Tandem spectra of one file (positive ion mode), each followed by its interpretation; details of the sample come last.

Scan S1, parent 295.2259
[55.0547,30] C4H7+;[57.0703,11] C4H9+;[67.0546,61] C5H7+;[69.0702,29] C5H9+;[71.0858,68] C5H11+;[79.0543,36] C6H7+;[81.0701,66] C6H9+;[83.0856,43] C6H11+;[91.0543,22] C7H7+;[93.0700,55] C7H9+;[95.0855,61] C7H11+;[97.1012,39] C7H13+ (loss of C11H18O3);[99.0803,52] C6H11O+ (loss of C12H20O2);[105.0698,28] C8H9+ (loss of C10H22O3);[107.0856,64] C8H11+ (loss of C10H20O3);[109.1014,40] C8H13+ (loss of C10H18O3);[119.0851,34] C9H11+ (loss of C9H20O3);[120.0805,11];[121.1011,50] C9H13+ (loss of C9H18O3);[125.0959,54] C8H13O+ (loss of C10H18O2);[131.0857,11] C10H11+ (loss of C8H20O3);[133.1014,40] C10H13+ (loss of C8H18O3);[135.1170,42] C10H15+ (loss of C8H16O3);[137.0961,19] C9H13O+ (loss of C9H18O2);[145.1008,11] C11H13+ (loss of C7H18O3);[147.1176,34] C11H15+ (loss of C7H16O3);[151.1120,51] C10H15O+ (loss of C8H16O2);[161.1326,32] C12H17+ (loss of C6H14O3);[163.1117,19] C11H15O+ (loss of C7H16O2);[179.1429,25] C12H19O+ (loss of C6H12O2);[231.1752,11];[244.1398,22];[259.2051,11];[277.2156,100] C18H29O2+ (loss of H2O);[278.2191,24];[295.2241,42] C18H31O3+ precursor
-> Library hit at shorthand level: FA 18:3;O | C18H30O3 | [M+H]+. Elutes at 3.5 min.

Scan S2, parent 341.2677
[67.0547,4];[69.0703,6] C5H9+;[71.0496,4];[81.0701,11] C6H9+;[83.0857,3];[85.0649,24] C5H9O+;[86.0964,4];[93.0700,7] C7H9+;[95.0855,9] C7H11+;[99.0803,3];[105.0699,4];[107.0857,7] C8H11+;[109.1011,8] C8H13+;[111.0805,100] C7H11O+;[112.0837,7];[119.0856,4] C9H11+;[121.1012,6] C9H13+;[123.1168,7] C9H15+;[125.0962,3];[133.1010,4];[135.1168,6] C10H15+;[137.0598,4] C8H9O2+;[139.1118,4] C9H15O+;[147.1167,5] C11H15+ (loss of C9H22O4);[149.1328,3];[159.1166,4];[165.1282,4];[217.0710,10];[305.2469,6] C20H33O2+ (loss of 2 H2O);[308.1963,7];[323.2587,3]
-> C20H37O4+; most likely C20H36O4 as [M+H]+. No structure assigned. (p = 0.86). Elutes at 3.1 min.

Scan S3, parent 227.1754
[72.0447,3];[86.0965,100] C5H12N+ (loss of C7H11NO2);[87.0998,6];[98.0965,3];[114.0914,14] C6H12NO+ (loss of C6H11NO);[154.1590,14] C10H20N+ (loss of C2H3NO2);[182.1540,33] C11H20NO+ (loss of CH3NO);[183.1575,4];[199.1804,13] C11H23N2O+ (loss of CO);[227.1756,57] C12H23N2O2+ precursor
-> The ion is C12H23N2O2+. Class: Carboxylic acids and derivatives. (p = 1.00). Elutes at 3.0 min.

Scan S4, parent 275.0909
[91.0543,4] C7H7+ (loss of C8H8O5);[119.0493,8] C8H7O+ (loss of C7H8O4);[137.0236,6] C7H5O3+ (loss of C8H10O2);[137.0597,70] C8H9O2+ (loss of C7H6O3);[138.0631,6];[144.0444,4];[147.0440,69] C9H7O2+ (loss of C6H8O3);[148.0475,8];[165.0547,100] C9H9O3+ (loss of C6H6O2);[166.0580,11];[229.0861,5] C14H13O3+ (loss of CH2O2);[257.0804,5] C15H13O4+ (loss of H2O);[275.0913,11] C15H15O5+ precursor
-> C15H15O5+; most likely C15H14O5 as [M+H]+. No structure assigned. Class: Stilbenes. (p = 0.98). Elutes at 3.4 min.
Candidates for C15H14O5 [M+H]+, with the chance of each: 1,2-bis(3,4-dihydroxyphenyl)propan-1-one, CC(C(=O)c1ccc(O)c(O)c1)c1ccc(O)c(O)c1: 0.18; other: 0.82

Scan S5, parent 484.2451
[81.0701,4];[95.0857,5] C7H11+;[107.0854,4];[109.1013,5] C8H13+;[119.0855,4];[133.1011,4];[145.1014,4];[152.0706,11] C8H10NO2+;[159.1170,4] C12H15+;[166.0863,13] C9H12NO2+;[180.1019,21] C10H14NO2+;[194.0809,6] C10H12NO3+;[271.1434,7] C16H19N2O2+;[299.1385,3];[303.1697,8] C17H23N2O3+ (loss of C9H11NO3);[331.1642,24] C18H23N2O4+ (loss of C8H11NO2);[332.1698,4];[359.1602,100] C19H23N2O5+ (loss of C7H11NO);[360.1639,20]
-> C26H34N3O6+; most likely C26H33N3O6 as [M+H]+. No structure assigned. Class: Tetrapyrroles and derivatives. (p = 0.91). Elutes at 3.6 min.

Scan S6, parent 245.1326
[56.9652,4];[84.0809,5] C5H10N+ (loss of C6H11NO2S);[86.0966,40] C5H12N+ (loss of C6H9NO2S);[113.1073,3];[133.0229,9];[141.0200,5];[141.1025,7] C7H13N2O+ (loss of C4H8OS);[142.0282,19];[169.1337,14] C9H17N2O+ (loss of C2H4OS);[171.0384,7];[180.0439,12];[197.1285,100] C10H17N2O2+ (loss of CH4S);[198.1317,11];[198.1844,4]
-> C11H21N2O2S+; most likely C11H20N2O2S as [M+H]+. No structure assigned. (p = 0.93). Elutes at 2.7 min.
Candidates for C11H20N2O2S [M+H]+, with the chance of each: 3-butan-2-yl-6-(2-methylsulfanylethyl)piperazine-2,5-dione, CCC(C)C1NC(=O)C(CCSC)NC1=O (in silico): 0.06; cyclo(L-leucyl-methionyl), CSCCC1NC(=O)C(CC(C)C)NC1=O: 0.06; other: 0.88

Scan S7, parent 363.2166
[67.0546,6] C5H7+;[69.0702,6] C5H9+;[81.0700,14] C6H9+;[83.0857,4] C6H11+;[85.0650,5] C5H9O+;[91.0542,7] C7H7+;[93.0698,8] C7H9+;[95.0855,10] C7H11+;[97.0649,4] C6H9O+;[99.0807,5] C6H11O+;[105.0698,13] C8H9+;[107.0856,8] C8H11+;[109.0649,7] C7H9O+;[109.1012,7] C8H13+;[111.0805,4] C7H11O+;[119.0855,8] C9H11+;[121.1011,9] C9H13+;[123.1167,4] C9H15+;[131.0857,5] C10H11+;[133.1012,4] C10H13+;[135.0805,4] C9H11O+;[135.1169,4] C10H15+;[145.1011,4];[147.1168,28] C11H15+;[149.1326,4] C11H17+;[151.0755,9] C9H11O2+;[157.1011,5] C12H13+;[175.1118,100] C12H15O+ (loss of C9H16O4);[176.1152,15];[193.1222,22] C12H17O2+ (loss of C9H14O3);[273.1849,5] C18H25O2+ (loss of C3H6O3);[291.1967,9] C18H27O3+ (loss of C3H4O2);[327.1941,7] C21H27O3+ (loss of 2 H2O);[345.2062,64] C21H29O4+ (loss of H2O);[346.2093,17];[363.2176,21] C21H31O5+ precursor
-> The ion is C21H31O5+. (p = 1.00). Elutes at 3.1 min.

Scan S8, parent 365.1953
[81.0700,18] C6H9+;[84.0810,11];[86.0966,13];[93.0698,12] C7H9+;[95.0855,20] C7H11+;[105.0698,20] C8H9+;[107.0855,13] C8H11+;[109.1015,13] C8H13+;[119.0856,14] C9H11+;[131.0855,17] C10H11+;[133.1011,12] C10H13+;[143.0854,24] C11H11+;[145.1014,14] C11H13+;[147.1169,11] C11H15+;[155.0853,13] C12H11+;[157.1012,23] C12H13+;[183.1167,14] C14H15+ (loss of C6H14O6);[197.1322,14] C15H17+ (loss of C5H12O6);[237.1641,27] C18H21+ (loss of C2H8O6);[239.1796,14] C18H23+ (loss of C2H6O6);[243.1742,45] C17H23O+ (loss of C3H6O5);[255.1742,40] C18H23O+ (loss of C2H6O5);[256.1773,11];[257.1900,16] C18H25O+ (loss of C2H4O5);[271.1690,53] C18H23O2+ (loss of C2H6O4);[272.1727,12];[273.1845,19] C18H25O2+ (loss of C2H4O4);[283.1689,52] C19H23O2+ (loss of CH6O4);[284.1729,13];[301.1793,100] C19H25O3+ (loss of CH2O2 + H2O);[302.1833,23];[319.1912,15] C19H27O4+ (loss of CH2O2);[329.1787,15];[329.2113,14];[347.1856,23] C20H27O5+ (loss of H2O);[365.1944,35] C20H29O6+ precursor
-> Level 4: C20H28O6 | [M+H]+. Elutes at 2.7 min.

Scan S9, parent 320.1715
[55.0549,11] C4H7+;[70.0655,18] C4H8N+;[71.0494,10] C4H7O+;[72.0811,11] C4H10N+;[81.0700,16] C6H9+;[84.0810,35] C5H10N+;[85.0651,12] C5H9O+;[86.0966,28] C5H12N+;[93.0699,15] C7H9+;[95.0490,14] C6H7O+;[95.0856,20] C7H11+;[97.0648,11] C6H9O+;[107.0854,20] C8H11+;[109.0649,11] C7H9O+;[109.1012,15] C8H13+;[116.0707,14] C5H10NO2+;[119.0860,14] C9H11+;[121.1012,14] C9H13+ (loss of C6H9N5O3);[123.0441,13] C7H7O2+ (loss of C8H15N5O);[124.0761,13] C7H10NO+ (loss of C8H12N4O2);[126.0914,11] C7H12NO+ (loss of C8H10N4O2);[135.1168,13] C10H15+ (loss of C5H7N5O3);[136.0619,54] C5H6N5+ (loss of C10H16O3);[136.0755,10] C8H10NO+ (loss of C7H12N4O2);[146.0600,36] C9H8NO+ (loss of C6H14N4O2);[147.1168,13] C11H15+ (loss of C4H7N5O3);[148.0618,29] C6H6N5+ (loss of C9H16O3);[158.1172,10] C8H16NO2+ (loss of C7H6N4O);[167.0703,15] C9H11O3+ (loss of C6H11N5);[180.1023,13] C10H14NO2+ (loss of C5H8N4O);[195.1131,22] C10H15N2O2+ (loss of C5H7N3O);[196.0965,13] C10H14NO3+ (loss of C5H8N4);[204.1247,100] C10H14N5+ (loss of C5H8O3);[205.1276,13];[285.1230,10];[301.1525,20] C15H19N5O2+•
-> C15H22N5O3+; most likely C15H21N5O3 as [M+H]+. No structure assigned. (p = 0.94). Elutes at 2.5 min.
Candidates for C15H21N5O3 [M+H]+, with the chance of each: CC(C)=CCNc1ncnc2c1ncn2C1CC(O)C(CO)O1: 0.20; 5  -Deoxy-deoxyzeatin riboside, CC(C)=CCNc1ncnc2c1ncn2C1OC(C)C(O)C1O: 0.06; other: 0.74

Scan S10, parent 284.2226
[69.0703,5] C5H9+;[70.0655,11] C4H8N+;[72.0811,3] C4H10N+;[81.0701,5] C6H9+;[84.0809,11] C5H10N+;[86.0966,5] C5H12N+ (loss of C11H18O3);[95.0493,3] C6H7O+ (loss of C10H23NO2);[95.0859,5] C7H11+ (loss of C9H19NO3);[97.0649,4] C6H9O+ (loss of C10H21NO2);[99.0441,3] C5H7O2+ (loss of C11H23NO);[105.0701,3] C8H9+ (loss of C8H21NO3);[107.0491,4] C7H7O+ (loss of C9H23NO2);[107.0855,5] C8H11+ (loss of C8H19NO3);[109.1013,3] C8H13+ (loss of C8H17NO3);[116.0706,4] C5H10NO2+ (loss of C11H20O);[119.0857,5] C9H11+ (loss of C7H19NO3);[121.0649,12] C8H9O+ (loss of C8H21NO2);[121.1014,4] C9H13+ (loss of C7H17NO3);[123.0440,3] C7H7O2+ (loss of C9H23NO);[123.0805,5] C8H11O+ (loss of C8H19NO2);[126.0913,3] C7H12NO+ (loss of C9H18O2);[127.0391,5] C6H7O3+ (loss of C10H23N);[133.1012,3] C10H13+ (loss of C6H17NO3);[149.0601,6] C9H9O2+ (loss of C7H21NO);[149.0959,3] C10H13O+ (loss of C6H17NO2);[159.1167,3];[167.0714,6];[168.1024,7] C9H14NO2+ (loss of C7H16O);[191.1063,5];[231.1388,3];[239.1755,3];[248.2010,4] C16H26NO+ (loss of 2 H2O);[249.1488,4];[266.2112,14] C16H28NO2+ (loss of H2O);[267.1582,10];[284.2218,100] C16H30NO3+ precursor
-> C16H30NO3+; most likely C16H29NO3 as [M+H]+. No structure assigned. (p = 0.71). Elutes at 2.6 min.

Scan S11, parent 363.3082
[57.0704,20] C4H9+;[59.0608,20];[67.0545,26] C5H7+;[69.0702,36] C5H9+;[81.0700,100] C6H9+;[83.0857,27] C6H11+;[85.0649,74] C5H9O+;[91.0542,12] C7H7+;[93.0700,31] C7H9+;[95.0855,86] C7H11+;[97.0648,13] C6H9O+;[97.1012,14] C7H13+;[99.0804,51] C6H11O+;[107.0855,39] C8H11+;[109.1012,68] C8H13+;[111.0805,52] C7H11O+;[119.0858,17] C9H11+;[121.1011,32] C9H13+;[123.0806,14] C8H11O+;[123.1168,60] C9H15+;[125.0961,13] C8H13O+;[126.0221,25];[133.1008,14] C10H13+;[135.1167,32] C10H15+;[137.1325,38] C10H17+;[149.0233,14];[149.1324,44] C11H17+;[153.1273,13] C10H17O+;[161.1326,12] C12H17+;[162.0913,12];[163.1483,14] C12H19+;[177.1637,14] C13H21+ (loss of C7H22O5);[238.1072,77];[291.1936,22];[291.2674,26] C20H35O+ (loss of H8O4);[309.2779,40] C20H37O2+ (loss of 3 H2O)
-> C20H43O5+; most likely C20H42O5 as [M+H]+. No structure assigned. (p = 0.92). Elutes at 3.3 min.

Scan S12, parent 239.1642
[55.0183,11];[55.0547,26];[67.0546,16];[69.0703,28];[81.0700,69] C6H9+ (loss of C8H14O3);[83.0857,30] C6H11+ (loss of C8H12O3);[93.0699,37] C7H9+ (loss of C7H14O3);[95.0855,80] C7H11+ (loss of C7H12O3);[97.0648,15] C6H9O+ (loss of C8H14O2);[97.1012,21] C7H13+ (loss of C7H10O3);[99.0804,10] C6H11O+ (loss of C8H12O2);[105.0699,40] C8H9+ (loss of C6H14O3);[107.0855,41] C8H11+ (loss of C6H12O3);[109.0648,35] C7H9O+ (loss of C7H14O2);[109.1012,46] C8H13+ (loss of C6H10O3);[111.0804,21] C7H11O+ (loss of C7H12O2);[119.0855,38] C9H11+ (loss of C5H12O3);[121.1013,16] C9H13+ (loss of C5H10O3);[123.0804,33] C8H11O+ (loss of C6H12O2);[133.1011,32] C10H13+ (loss of C4H10O3);[135.1168,13] C10H15+ (loss of C4H8O3);[137.0961,20] C9H13O+ (loss of C5H10O2);[143.0856,21] C11H11+ (loss of C3H12O3);[147.1169,18] C11H15+ (loss of C3H8O3);[151.1479,19];[159.1167,11] C12H15+ (loss of C2H8O3);[161.1325,46] C12H17+ (loss of C2H6O3);[175.1481,81] C13H19+ (loss of CH2O2 + H2O);[176.1519,13];[185.1325,100] C14H17+ (loss of 3 H2O);[186.1358,21];[193.1586,22] C13H21O+ (loss of CH2O2);[203.1430,37] C14H19O+ (loss of 2 H2O);[221.1537,68] C14H21O2+ (loss of H2O);[222.1566,14];[239.1633,11] C14H23O3+ precursor
-> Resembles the [M+H-H2O]+ spectrum of Brassylic acid (O=C(O)CCCCCCCCCCCC(=O)O, m/z 227.1642); the precursor differs by +C. (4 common, 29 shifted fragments) That gives C14H23O3+. Treat the relationship as a lead only. Elutes at 3.6 min.

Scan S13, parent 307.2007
[83.0856,4] C6H11+;[122.0964,34] C8H12N+ (loss of C9H15NO3);[126.0913,7] C7H12NO+ (loss of C10H15NO2);[164.1070,11] C10H14NO+ (loss of C7H13NO2);[182.1175,100] C10H16NO2+ (loss of C7H11NO);[183.1209,11];[247.1803,18] C15H23N2O+ (loss of C2H4O2);[248.1838,3];[307.2008,9] C17H27N2O3+ precursor
-> Ion formula probably C17H27N2O3+. (p = 0.51). Elutes at 3.5 min.

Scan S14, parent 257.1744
[55.0547,8] C4H7+;[69.0702,11] C5H9+ (loss of C9H16O4);[81.0700,29] C6H9+ (loss of C8H16O4);[83.0856,14] C6H11+ (loss of C8H14O4);[93.0699,13] C7H9+ (loss of C7H16O4);[95.0856,36] C7H11+ (loss of C7H14O4);[97.0648,7] C6H9O+ (loss of C8H16O3);[97.1012,13] C7H13+ (loss of C7H12O4);[105.0699,18] C8H9+ (loss of C6H16O4);[107.0856,19] C8H11+ (loss of C6H14O4);[109.0648,15] C7H9O+ (loss of C7H16O3);[109.1012,9] C8H13+ (loss of C6H12O4);[111.0804,11] C7H11O+ (loss of C7H14O3);[115.0755,8] C6H11O2+ (loss of C8H14O2);[119.0855,17] C9H11+ (loss of C5H14O4);[121.1013,13] C9H13+ (loss of C5H12O4);[123.0804,16] C8H11O+ (loss of C6H14O3);[133.1011,13] C10H13+ (loss of C4H12O4);[135.1168,10] C10H15+ (loss of C4H10O4);[137.0959,9] C9H13O+ (loss of C5H12O3);[143.0857,10] C11H11+ (loss of C3H14O4);[147.1167,9] C11H15+ (loss of C3H10O4);[149.1326,8] C11H17+ (loss of C3H8O4);[151.1483,19] C11H19+ (loss of C3H6O4);[161.1325,30] C12H17+ (loss of C2H8O4);[175.1482,63] C13H19+ (loss of CH6O4);[176.1516,11];[185.1325,74] C14H17+ (loss of H8O4);[186.1358,11];[193.1587,28] C13H21O+ (loss of CH2O2 + H2O);[203.1431,40] C14H19O+ (loss of 3 H2O);[204.1465,8];[221.1538,100] C14H21O2+ (loss of 2 H2O);[222.1571,17];[239.1642,12] C14H23O3+ (loss of H2O);[257.1745,75] C14H25O4+ precursor
-> The ion is C14H25O4+. Class: Fatty Acyls. (p = 1.00). Elutes at 3.6 min.

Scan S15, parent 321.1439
[84.0809,4];[86.0966,5] C5H12N+;[107.0489,3];[121.0648,4];[133.0648,52] C9H9O+ (loss of C7H12N2O4);[134.0681,7];[146.0598,7] C9H8NO+ (loss of C7H13NO4);[147.0803,11] C10H11O+ (loss of C6H10N2O4);[173.0961,16] C12H13O+ (loss of C4H8N2O4);[180.1019,3];[191.1065,6] C12H15O2+ (loss of C4H6N2O3);[196.0973,6] C10H14NO3+ (loss of C6H7NO2);[215.0812,3];[239.1055,6];[243.1126,20] C14H15N2O2+ (loss of C2H6O3);[257.1283,16] C15H17N2O2+ (loss of CH2O2 + H2O);[258.1115,26] C15H16NO3+ (loss of CH5NO2);[259.1148,4];[267.1376,6];[285.1228,100] C16H17N2O3+ (loss of 2 H2O);[286.1279,19];[303.1334,20] C16H19N2O4+ (loss of H2O);[304.1117,7]
-> Ion formula probably C16H21N2O5+. (p = 0.78). Elutes at 2.7 min.

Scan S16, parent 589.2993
[81.0701,10] C6H9+;[84.0808,5] C5H10N+;[86.0964,11] C5H12N+;[95.0854,4];[109.1012,4];[116.0706,4];[124.0754,3];[132.0806,5] C9H10N+;[137.0595,3];[140.0682,4];[180.1019,25] C10H14NO2+;[271.1431,4] C16H19N2O2+;[285.1235,3];[297.1208,3];[299.1056,4] C21H15O2+;[299.1386,100] C17H19N2O3+;[300.1417,12];[301.1534,4] C17H21N2O3+;[303.1691,5] C17H23N2O3+;[392.1954,4] C23H26N3O3+ (loss of C10H15NO3);[406.2136,4];[420.2270,3];[450.2008,23] C25H28N3O5+ (loss of C8H13NO);[451.2046,3];[464.2178,47] C26H30N3O5+ (loss of C7H11NO);[465.2234,33] C26H31N3O5+•;[466.2336,67] C26H32N3O5+ (loss of C7H9NO);[467.2363,18];[589.2991,34] C33H41N4O6+ precursor
-> C33H41N4O6+; most likely C33H40N4O6 as [M+H]+. No structure assigned. Class: Tetrapyrroles and derivatives. (p = 0.91). Elutes at 3.6 min.
Candidates for C33H40N4O6 [M+H]+, with the chance of each: CC=C1C(=CC2=NC(=Cc3[nH]c(CC4NC(=O)C(CC)=C4C)c(C)c3CCC(=O)O)C(CCC(=O)O)=C2C)NC(=O)C1C (in silico): 0.12; other: 0.88

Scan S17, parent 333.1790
[120.0807,6] C8H10N+;[134.0962,3];[162.0913,6] C10H12NO+ (loss of C8H13NO3);[227.1175,3];[228.1251,5];[241.1335,4] C15H17N2O+ (loss of C3H8O3);[242.1410,4];[243.1493,6] C15H19N2O+ (loss of C3H6O3);[245.1283,8] C14H17N2O2+ (loss of C4H8O2);[257.1646,100] C16H21N2O+ (loss of C2H4O3);[258.1680,20];[260.1513,7];[286.1307,4];[301.1540,27] C17H21N2O3+ (loss of CH4O);[302.1604,16] C17H22N2O3+•;[333.1800,51] C18H25N2O4+ precursor
-> C18H25N2O4+; most likely C18H24N2O4 as [M+H]+. No structure assigned. (p = 0.97). Elutes at 3.3 min.

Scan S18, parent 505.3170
[81.0701,29] C6H9+;[93.0698,26] C7H9+;[95.0855,45] C7H11+;[105.0701,32] C8H9+;[107.0856,49] C8H11+;[109.1008,25] C8H13+;[119.0854,55] C9H11+;[121.1011,36] C9H13+;[131.0856,30] C10H11+;[133.1012,53] C10H13+;[135.1167,30] C10H15+;[145.1012,67] C11H13+;[147.1166,36] C11H15+;[157.1013,36] C12H13+;[159.1169,81] C12H15+;[161.1324,56] C12H17+;[171.1168,40] C13H15+;[173.1324,66] C13H17+;[175.1117,30] C12H15O+;[183.1174,30] C14H15+;[185.1324,44] C14H17+;[187.1479,75] C14H19+;[189.1271,34] C13H17O+;[199.1481,60] C15H19+;[201.1271,38] C14H17O+;[201.1638,25] C15H21+;[213.1636,25] C16H21+;[219.1380,32] C14H19O2+;[233.1533,27] C15H21O2+;[245.1536,44] C16H21O2+;[337.2525,30] C24H33O+ (loss of C5H12O6);[355.2626,88] C24H35O2+ (loss of C5H10O5);[373.2738,100] C24H37O3+ (loss of C5H8O4);[423.2882,26] C28H39O3+ (loss of CH6O4);[451.2865,27] C29H39O4+ (loss of 3 H2O);[487.3050,27] C29H43O6+ (loss of H2O)
-> The ion is C29H45O7+. Class: Steroids and steroid derivatives. (p = 0.99). Elutes at 3.4 min.

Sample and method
Organism or sample type: Mus musculus
Mass spectrometer: Q Exactive
Preparation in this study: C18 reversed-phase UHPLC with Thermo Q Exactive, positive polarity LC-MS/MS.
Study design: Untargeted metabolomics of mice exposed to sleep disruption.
Treatment: sleep disruption (group not specified)
Method: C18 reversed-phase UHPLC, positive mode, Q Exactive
Strain: C57BL/6N
Title: ONR MouseStudy
